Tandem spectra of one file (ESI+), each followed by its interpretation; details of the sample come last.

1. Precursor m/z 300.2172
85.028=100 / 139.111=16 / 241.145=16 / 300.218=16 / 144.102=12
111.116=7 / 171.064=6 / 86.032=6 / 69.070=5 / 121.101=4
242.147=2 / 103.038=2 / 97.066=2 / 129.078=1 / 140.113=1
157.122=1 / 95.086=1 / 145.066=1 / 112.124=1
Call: CAR 9:1, C16H29NO4, [M+H]+; acylcarnitine by its class-specific fragments. RT = 235 s.
Peak assignments: 300.218 C16H30NO4+ precursor; 171.064 C8H11O4+ (C8H19N lost); 144.102 C7H14NO2+ (C9H16O2 lost); 139.111 C9H15O+ (C7H15NO3 lost); 121.101 C9H13+ (C7H17NO4 lost); 111.116 C8H15+ (C8H15NO4 lost); 85.028 C4H5O2+; 69.070 C5H9+

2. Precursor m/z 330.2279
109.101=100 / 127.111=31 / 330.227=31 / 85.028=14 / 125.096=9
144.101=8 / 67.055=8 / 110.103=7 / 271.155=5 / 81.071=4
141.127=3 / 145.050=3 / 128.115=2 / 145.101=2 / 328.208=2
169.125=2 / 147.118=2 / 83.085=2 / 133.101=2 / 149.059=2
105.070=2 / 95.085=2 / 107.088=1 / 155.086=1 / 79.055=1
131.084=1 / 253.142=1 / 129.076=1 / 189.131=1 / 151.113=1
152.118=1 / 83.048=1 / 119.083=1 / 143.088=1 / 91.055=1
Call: The ion is C17H32NO5+. Estimated probability 1.00. RT = 223 s.
Peak assignments: 330.227 C17H32NO5+ precursor; 144.101 C7H14NO2+ (C10H18O3 lost); 127.111 C8H15O+; 125.096 C8H13O+; 109.101 C8H13+; 85.028 C4H5O2+; 67.055 C5H7+

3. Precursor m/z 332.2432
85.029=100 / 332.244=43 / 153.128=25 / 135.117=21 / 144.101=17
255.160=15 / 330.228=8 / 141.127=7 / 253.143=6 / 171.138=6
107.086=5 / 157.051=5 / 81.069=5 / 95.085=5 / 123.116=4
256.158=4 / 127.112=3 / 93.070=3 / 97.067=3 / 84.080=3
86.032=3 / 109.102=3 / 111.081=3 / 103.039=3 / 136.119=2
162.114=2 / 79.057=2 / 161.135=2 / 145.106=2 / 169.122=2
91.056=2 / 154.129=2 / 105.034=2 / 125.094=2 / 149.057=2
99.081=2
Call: Fragments are those of a acylcarnitine. Mass fits CAR 10:0;O, C17H33NO5, as [M+H]+. RT = 219 s.
Peak assignments: 332.244 C17H34NO5+ precursor; 171.138 C10H19O2+ (C7H15NO3 lost); 153.128 C10H17O+ (C7H17NO4 lost); 144.101 C7H14NO2+ (C10H20O3 lost); 141.127 C9H17O+ (C8H17NO4 lost); 135.117 C10H15+ (C7H19NO5 lost); 107.086 C8H11+; 95.085 C7H11+; 85.029 C4H5O2+; 81.069 C6H9+

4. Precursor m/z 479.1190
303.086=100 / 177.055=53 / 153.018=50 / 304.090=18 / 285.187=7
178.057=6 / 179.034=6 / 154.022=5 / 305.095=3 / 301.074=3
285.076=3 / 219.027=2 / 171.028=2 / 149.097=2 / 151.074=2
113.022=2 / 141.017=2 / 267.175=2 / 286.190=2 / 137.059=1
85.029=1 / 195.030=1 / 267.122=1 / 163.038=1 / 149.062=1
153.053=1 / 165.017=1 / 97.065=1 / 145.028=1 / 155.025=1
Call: The ion is C22H23O12+. Likely class: Flavonoids. Estimated probability 1.00. RT = 217 s.
Peak assignments: 303.086 C16H15O6+ (C6H8O6 lost); 179.034 C9H7O4+; 177.055 C10H9O3+; 153.018 C7H5O4+

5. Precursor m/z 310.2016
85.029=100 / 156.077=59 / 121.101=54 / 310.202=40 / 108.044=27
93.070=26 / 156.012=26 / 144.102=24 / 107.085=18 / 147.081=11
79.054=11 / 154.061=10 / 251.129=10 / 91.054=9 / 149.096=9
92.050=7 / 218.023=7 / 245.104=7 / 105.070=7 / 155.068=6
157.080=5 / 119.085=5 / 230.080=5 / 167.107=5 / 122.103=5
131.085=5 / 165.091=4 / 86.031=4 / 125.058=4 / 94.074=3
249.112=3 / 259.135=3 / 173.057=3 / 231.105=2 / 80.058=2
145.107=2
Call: [M+H]+ of CAR 10:3, C17H27NO4 (rule-based lipid annotation). RT = 223 s.
Peak assignments: 310.202 C17H28NO4+ precursor; 167.107 C10H15O2+ (C7H13NO2 lost); 149.096 C10H13O+ (C7H15NO3 lost); 147.081 C10H11O+ (C7H17NO3 lost); 144.102 C7H14NO2+ (C10H14O2 lost); 131.085 C10H11+ (C7H17NO4 lost); 121.101 C9H13+ (C8H15NO4 lost); 119.085 C9H11+ (C8H17NO4 lost); 108.044 C6H6NO+; 107.085 C8H11+; 105.070 C8H9+; 93.070 C7H9+; 92.050 C6H6N+; 91.054 C7H7+; 85.029 C4H5O2+; 79.054 C6H7+

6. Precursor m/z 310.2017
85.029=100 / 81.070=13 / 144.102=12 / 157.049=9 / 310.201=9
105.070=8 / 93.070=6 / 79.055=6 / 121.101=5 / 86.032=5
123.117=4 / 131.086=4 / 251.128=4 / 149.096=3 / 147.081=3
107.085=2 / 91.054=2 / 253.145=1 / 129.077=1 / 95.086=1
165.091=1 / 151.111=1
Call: [M+H]+ of CAR 10:3, C17H27NO4 (rule-based lipid annotation). RT = 234 s.
Peak assignments: 310.201 C17H28NO4+ precursor; 157.049 C7H9O4+ (C10H19N lost); 144.102 C7H14NO2+ (C10H14O2 lost); 123.117 C9H15+ (C8H13NO4 lost); 121.101 C9H13+ (C8H15NO4 lost); 105.070 C8H9+; 93.070 C7H9+; 85.029 C4H5O2+; 81.070 C6H9+; 79.055 C6H7+

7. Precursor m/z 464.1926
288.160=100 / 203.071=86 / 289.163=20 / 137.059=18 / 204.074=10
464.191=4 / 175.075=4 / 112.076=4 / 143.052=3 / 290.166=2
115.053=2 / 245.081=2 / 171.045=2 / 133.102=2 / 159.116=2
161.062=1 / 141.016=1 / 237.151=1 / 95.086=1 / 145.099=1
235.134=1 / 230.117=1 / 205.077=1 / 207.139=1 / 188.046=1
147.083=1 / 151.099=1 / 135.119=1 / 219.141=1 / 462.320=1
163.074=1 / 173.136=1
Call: Likely formula C23H29NO9 ([M+H]+, ion C23H30NO9+). Likely class: Organooxygen compounds. Estimated probability 0.97. RT = 239 s.
Peak assignments: 464.191 C23H30NO9+ precursor; 288.160 C17H22NO3+ (C6H8O6 lost); 203.071 C12H11O3+; 175.075 C11H11O2+; 137.059 C8H9O2+
Chance of each structure for C23H29NO9 [M+H]+: COc1cc(C=CC=CC(=O)N2CCCCC2)ccc1OC1OC(C(=O)O)C(O)C(O)C1O (in silico): 21%; COc1ccc(C=CC=CC(=O)N2CCCCC2)cc1OC1OC(C(=O)O)C(O)C(O)C1O (in silico): 3%; something else: 76%

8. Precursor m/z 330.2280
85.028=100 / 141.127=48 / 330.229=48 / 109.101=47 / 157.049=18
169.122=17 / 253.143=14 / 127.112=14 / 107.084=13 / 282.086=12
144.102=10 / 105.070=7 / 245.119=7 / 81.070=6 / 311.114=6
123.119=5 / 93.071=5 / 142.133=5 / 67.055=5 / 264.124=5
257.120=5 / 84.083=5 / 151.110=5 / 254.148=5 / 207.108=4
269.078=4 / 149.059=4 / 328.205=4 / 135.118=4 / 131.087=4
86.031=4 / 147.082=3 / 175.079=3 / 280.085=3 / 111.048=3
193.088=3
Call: CAR 10:1;O, C17H31NO5, [M+H]+; acylcarnitine by its class-specific fragments. RT = 215 s.
Peak assignments: 330.229 C17H32NO5+ precursor; 253.143 C14H21O4+ (C3H11NO lost); 169.122 C10H17O2+ (C7H15NO3 lost); 157.049 C7H9O4+ (C10H23NO lost); 149.059 C9H9O2+ (C8H23NO3 lost); 144.102 C7H14NO2+ (C10H18O3 lost); 141.127 C9H17O+ (C8H15NO4 lost); 127.112 C8H15O+; 109.101 C8H13+; 105.070 C8H9+; 93.071 C7H9+; 85.028 C4H5O2+; 81.070 C6H9+; 67.055 C5H7+

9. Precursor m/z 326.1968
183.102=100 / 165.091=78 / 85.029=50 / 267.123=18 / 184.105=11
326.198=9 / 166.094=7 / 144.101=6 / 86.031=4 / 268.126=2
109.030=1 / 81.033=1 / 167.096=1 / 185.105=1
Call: Level 3: CAR 10:3;O | C17H27NO5 | [M+H]+. Only the carbons, unsaturation and extra oxygens of the chain are known. RT = 251 s.
Peak assignments: 326.198 C17H28NO5+ precursor; 267.123 C14H19O5+ (C3H9N lost); 183.102 C10H15O3+ (C7H13NO2 lost); 165.091 C10H13O2+ (C7H15NO3 lost); 144.101 C7H14NO2+ (C10H14O3 lost); 85.029 C4H5O2+

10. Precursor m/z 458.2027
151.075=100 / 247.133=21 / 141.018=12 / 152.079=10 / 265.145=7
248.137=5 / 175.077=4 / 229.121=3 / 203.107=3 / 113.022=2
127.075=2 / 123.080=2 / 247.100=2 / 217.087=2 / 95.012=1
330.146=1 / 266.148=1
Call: Likely formula C21H28O10 ([M+NH4]+, ion C21H32NO10+). Likely class: Organooxygen compounds. Estimated probability 1.00. RT = 220 s.
Peak assignments: 247.133 C15H19O3+; 151.075 C9H11O2+; 141.018 C6H5O4+
Chance of each structure for C21H28O10 [M+NH4]+: gamma-CEHC glucuronide, Cc1c(OC2OC(C(=O)O)C(O)C(O)C2O)cc2c(c1C)OC(C)(CCC(=O)O)CC2: 45%; something else: 55%

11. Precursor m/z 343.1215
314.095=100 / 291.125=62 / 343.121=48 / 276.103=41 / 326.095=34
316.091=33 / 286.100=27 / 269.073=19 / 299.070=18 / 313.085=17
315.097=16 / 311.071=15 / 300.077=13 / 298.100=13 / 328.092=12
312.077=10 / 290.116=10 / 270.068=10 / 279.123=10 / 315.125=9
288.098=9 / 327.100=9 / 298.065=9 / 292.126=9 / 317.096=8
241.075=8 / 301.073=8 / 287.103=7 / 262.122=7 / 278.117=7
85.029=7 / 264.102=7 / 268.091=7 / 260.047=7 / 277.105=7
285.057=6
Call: Likely formula C19H19ClN2O2 ([M+H]+, ion C19H20ClN2O2+). Likely class: Benzazepines. Estimated probability 0.96. RT = 222 s.
Peak assignments: 343.121 C19H20ClN2O2+ precursor; 326.095 C19H17ClNO2+ (NH3 lost); 315.125 C18H20ClN2O+ (CO lost); 314.095 C18H17ClNO2+ (CH3N lost); 311.071 C18H14ClNO2+•; 301.073 C16H14ClN2O2+ (C3H6 lost); 299.070 C17H14ClNO2+•; 298.100 C18H17ClNO+ (CH3NO lost); 286.100 C17H17ClNO+ (C2H3NO lost); 278.117 C18H16NO2+ (CH4ClN lost); 276.103 C15H17ClN2O+•; 270.068 C16H13ClNO+ (C3H7NO lost); 269.073 C17H14ClO+ (C2H6N2O lost); 264.102 C17H14NO2+ (C2H6ClN lost); 262.122 C18H16NO+ (CH4ClNO lost); 260.047 C14H11ClNO2+ (C5H9N lost); 85.029 C4H5O2+

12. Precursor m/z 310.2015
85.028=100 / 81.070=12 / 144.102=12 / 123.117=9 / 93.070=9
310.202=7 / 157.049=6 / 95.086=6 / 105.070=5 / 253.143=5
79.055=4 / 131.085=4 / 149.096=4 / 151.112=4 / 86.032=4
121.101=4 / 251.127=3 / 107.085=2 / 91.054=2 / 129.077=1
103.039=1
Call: CAR 10:3, C17H27NO4, [M+H]+; acylcarnitine by its class-specific fragments. RT = 236 s.
Peak assignments: 310.202 C17H28NO4+ precursor; 253.143 C14H21O4+ (C3H7N lost); 157.049 C7H9O4+ (C10H19N lost); 151.112 C10H15O+ (C7H13NO3 lost); 149.096 C10H13O+ (C7H15NO3 lost); 144.102 C7H14NO2+ (C10H14O2 lost); 131.085 C10H11+ (C7H17NO4 lost); 123.117 C9H15+ (C8H13NO4 lost); 105.070 C8H9+; 95.086 C7H11+; 93.070 C7H9+; 85.028 C4H5O2+; 81.070 C6H9+; 79.055 C6H7+

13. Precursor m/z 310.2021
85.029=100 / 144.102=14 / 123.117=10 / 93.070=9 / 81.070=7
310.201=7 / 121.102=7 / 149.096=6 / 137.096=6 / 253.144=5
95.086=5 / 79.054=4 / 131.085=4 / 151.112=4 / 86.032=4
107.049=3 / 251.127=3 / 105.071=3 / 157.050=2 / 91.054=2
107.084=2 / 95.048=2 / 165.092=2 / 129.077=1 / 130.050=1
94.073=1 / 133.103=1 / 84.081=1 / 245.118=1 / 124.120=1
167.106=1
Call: Lipid: CAR 10:3 (C17H27NO4, [M+H]+). RT = 239 s.
Peak assignments: 310.201 C17H28NO4+ precursor; 253.144 C14H21O4+ (C3H7N lost); 149.096 C10H13O+ (C7H15NO3 lost); 144.102 C7H14NO2+ (C10H14O2 lost); 137.096 C9H13O+ (C8H15NO3 lost); 131.085 C10H11+ (C7H17NO4 lost); 123.117 C9H15+ (C8H13NO4 lost); 121.102 C9H13+ (C8H15NO4 lost); 95.086 C7H11+; 93.070 C7H9+; 85.029 C4H5O2+; 81.070 C6H9+; 79.054 C6H7+

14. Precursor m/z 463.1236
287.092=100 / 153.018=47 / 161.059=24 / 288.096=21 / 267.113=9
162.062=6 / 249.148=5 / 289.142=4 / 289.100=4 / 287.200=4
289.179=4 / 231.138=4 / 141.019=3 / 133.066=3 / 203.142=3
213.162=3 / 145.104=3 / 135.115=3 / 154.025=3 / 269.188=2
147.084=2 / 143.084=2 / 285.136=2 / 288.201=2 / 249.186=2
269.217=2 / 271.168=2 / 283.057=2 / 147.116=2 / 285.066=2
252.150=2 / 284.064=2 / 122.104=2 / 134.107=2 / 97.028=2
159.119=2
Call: The ion is C22H23O11+. Likely class: Flavonoids. Estimated probability 1.00. RT = 250 s.
Peak assignments: 287.092 C16H15O5+ (C6H8O6 lost); 161.059 C10H9O2+; 153.018 C7H5O4+

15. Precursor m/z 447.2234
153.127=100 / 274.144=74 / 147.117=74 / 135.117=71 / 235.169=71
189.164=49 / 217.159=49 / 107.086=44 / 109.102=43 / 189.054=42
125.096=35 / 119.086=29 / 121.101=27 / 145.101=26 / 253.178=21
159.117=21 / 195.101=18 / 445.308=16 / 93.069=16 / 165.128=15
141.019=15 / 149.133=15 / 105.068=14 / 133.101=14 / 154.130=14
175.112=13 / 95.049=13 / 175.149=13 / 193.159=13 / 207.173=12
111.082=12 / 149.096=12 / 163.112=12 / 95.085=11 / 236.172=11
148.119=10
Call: The ion is C21H35O10+. Estimated probability 0.92. RT = 228 s.
Peak assignments: 235.169 C15H23O2+; 217.159 C15H21O+; 207.173 C14H23O+; 195.101 C11H15O3+; 193.159 C13H21O+; 189.164 C14H21+; 189.054 C11H9O3+; 175.149 C13H19+; 175.112 C12H15O+; 165.128 C11H17O+; 163.112 C11H15O+; 159.117 C12H15+; 153.127 C10H17O+; 149.133 C11H17+; 149.096 C10H13O+; 147.117 C11H15+; 145.101 C11H13+; 141.019 C6H5O4+; 135.117 C10H15+; 133.101 C10H13+; 125.096 C8H13O+; 121.101 C9H13+; 119.086 C9H11+; 109.102 C8H13+; 107.086 C8H11+; 95.085 C7H11+; 95.049 C6H7O+; 93.069 C7H9+

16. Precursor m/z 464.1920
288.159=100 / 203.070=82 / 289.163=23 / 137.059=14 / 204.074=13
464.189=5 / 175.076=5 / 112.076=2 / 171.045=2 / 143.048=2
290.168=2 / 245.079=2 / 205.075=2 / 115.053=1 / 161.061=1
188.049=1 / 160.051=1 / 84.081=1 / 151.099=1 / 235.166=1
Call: Likely formula C23H29NO9 ([M+H]+, ion C23H30NO9+). Likely class: Organooxygen compounds. Estimated probability 0.97. RT = 238 s.
Peak assignments: 464.189 C23H30NO9+ precursor; 288.159 C17H22NO3+ (C6H8O6 lost); 203.070 C12H11O3+; 175.076 C11H11O2+; 137.059 C8H9O2+
Chance of each structure for C23H29NO9 [M+H]+: COc1cc(C=CC=CC(=O)N2CCCCC2)ccc1OC1OC(C(=O)O)C(O)C(O)C1O (in silico): 21%; COc1ccc(C=CC=CC(=O)N2CCCCC2)cc1OC1OC(C(=O)O)C(O)C(O)C1O (in silico): 3%; something else: 76%

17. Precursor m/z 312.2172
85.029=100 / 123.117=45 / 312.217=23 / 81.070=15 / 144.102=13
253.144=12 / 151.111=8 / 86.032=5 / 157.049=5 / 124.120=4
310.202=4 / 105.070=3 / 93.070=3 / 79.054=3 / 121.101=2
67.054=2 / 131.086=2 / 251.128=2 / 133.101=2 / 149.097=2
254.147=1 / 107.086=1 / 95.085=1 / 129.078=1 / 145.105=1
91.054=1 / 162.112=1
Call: Lipid: CAR 10:2 (C17H29NO4, [M+H]+). The chain is known only by its carbons and double bonds. RT = 233 s.
Peak assignments: 312.217 C17H30NO4+ precursor; 253.144 C14H21O4+ (C3H9N lost); 157.049 C7H9O4+ (C10H21N lost); 151.111 C10H15O+ (C7H15NO3 lost); 144.102 C7H14NO2+ (C10H16O2 lost); 123.117 C9H15+ (C8H15NO4 lost); 85.029 C4H5O2+; 81.070 C6H9+

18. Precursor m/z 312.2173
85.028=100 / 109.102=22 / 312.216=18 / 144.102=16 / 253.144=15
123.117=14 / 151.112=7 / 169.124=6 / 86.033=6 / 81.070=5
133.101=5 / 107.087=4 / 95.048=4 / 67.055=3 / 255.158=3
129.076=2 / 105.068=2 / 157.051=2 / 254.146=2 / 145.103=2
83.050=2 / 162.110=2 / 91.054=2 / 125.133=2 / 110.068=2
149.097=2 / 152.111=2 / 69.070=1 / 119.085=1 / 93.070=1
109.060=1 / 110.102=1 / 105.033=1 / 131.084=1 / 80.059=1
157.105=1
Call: acylcarnitine; CAR 10:2; C17H29NO4; [M+H]+. RT = 252 s.
Peak assignments: 312.216 C17H30NO4+ precursor; 253.144 C14H21O4+ (C3H9N lost); 151.112 C10H15O+ (C7H15NO3 lost); 144.102 C7H14NO2+ (C10H16O2 lost); 133.101 C10H13+ (C7H17NO4 lost); 123.117 C9H15+ (C8H15NO4 lost); 109.102 C8H13+; 95.048 C6H7O+; 85.028 C4H5O2+; 81.070 C6H9+

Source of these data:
Organism: Homo sapiens
Mass spectrometer: maXis
Run details: treatment: storage in freezer for 1 month; material: urine
Study: Urine Storage Study 5.16.22
Repository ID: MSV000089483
